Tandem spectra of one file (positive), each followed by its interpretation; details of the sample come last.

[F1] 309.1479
105.0701 14 C8H9+
107.0494 46 C7H7O+
131.0491 14 C9H7O+ loss of C11H14O2
133.0647 52 C9H9O+ loss of C11H12O2
137.0596 66 C8H9O2+ loss of C12H12O
147.0439 21 C9H7O2+ loss of C11H14O
147.0802 19 C10H11O+ loss of C10H10O2
157.0647 13 C11H9O+ loss of C9H12O2
161.0595 38 C10H9O2+ loss of C10H12O
162.0673 68 C10H10O2+•
163.0746 17 C10H11O2+ loss of C10H10O
175.0751 10 C11H11O2+ loss of C9H10O
185.0958 22 C13H13O+ loss of C7H8O2
207.0802 12 C15H11O+ loss of C5H10O2
229.0854 21 C14H13O3+ loss of C6H8
235.0748 51 C16H11O2+ loss of C4H10O
236.0786 12
249.1271 15 C18H17O+ loss of C2H4O2
255.1010 19 C16H15O3+ loss of C4H6
267.1010 24 C17H15O3+ loss of C3H6
277.1217 21 C19H17O2+ loss of CH4O
309.1477 100 C20H21O3+ precursor
ID: Ion formula C20H21O3+; adduct and structure open. Retention 4.5 min.

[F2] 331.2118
81.0704 11 C6H9+
83.0496 17 C5H7O+
83.0860 12 C6H11+
93.0703 13 C7H9+
95.0859 11 C7H11+
97.0651 8 C6H9O+
101.0601 81 C5H9O2+
107.0858 11 C8H11+
109.1014 9 C8H13+
111.0443 100 C6H7O2+
111.0806 8 C7H11O+
112.0475 7
121.1013 8 C9H13+
129.0546 74 C6H9O3+
147.0650 52 C6H11O4+ loss of C11H20O2
149.1324 43 C11H17+ loss of C6H14O6
150.1357 7
167.1429 46 C11H19O+ loss of C6H12O5
185.1534 38 C11H21O2+ loss of C6H10O4
188.1279 15
295.1904 13 C17H27O4+ loss of 2 H2O
313.2010 7 C17H29O5+ loss of H2O
ID: Ion C17H31O6+, likely [M+H]+ of C17H30O6; structure open. Retention 4.6 min.
Structure candidates for C17H30O6 [M+H]+, most likely first: O=C(O)CCCCCCCCCCOC(=O)CCCCC(=O)O (in silico), p=0.08; CCCCCCCCC(CC(=O)O)OC(=O)CCCCC(=O)O (in silico), p=0.03; something else, p=0.89

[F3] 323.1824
81.0704 7 C6H9+
93.0703 9 C7H9+
95.0859 8 C7H11+
99.0807 10 C6H11O+
105.0702 4 C8H9+
107.0858 9 C8H11+
109.0663 4
109.1015 6 C8H13+
119.0856 5 C9H11+
121.1012 5 C9H13+
123.0805 5
127.1118 5 C8H15O+ loss of C8H13NaO4
133.1013 6 C10H13+ loss of C6H15NaO5
135.0804 8 C9H11O+ loss of C7H17NaO4
140.0375 5
147.1166 8 C11H15+ loss of C5H13NaO5
153.0908 10 C9H13O2+ loss of C7H15NaO3
189.1299 4
207.1379 6 C13H19O2+ loss of C3H9NaO3
262.2135 8
289.2206 9
323.1824 100 C16H28NaO5+ precursor
ID: Ion C16H28NaO5+, likely [M+Na]+ of C16H28O5; structure open. Another ion of the same compound would help confirm this. Retention 4.7 min.

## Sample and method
Listed for the study as a whole: Homo sapiens, environmental samples
Acquired on: Orbitrap (Q-Exactive)
Study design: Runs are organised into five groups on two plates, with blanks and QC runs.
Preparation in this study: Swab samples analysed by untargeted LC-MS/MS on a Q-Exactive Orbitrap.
This injection: material: swab
Repository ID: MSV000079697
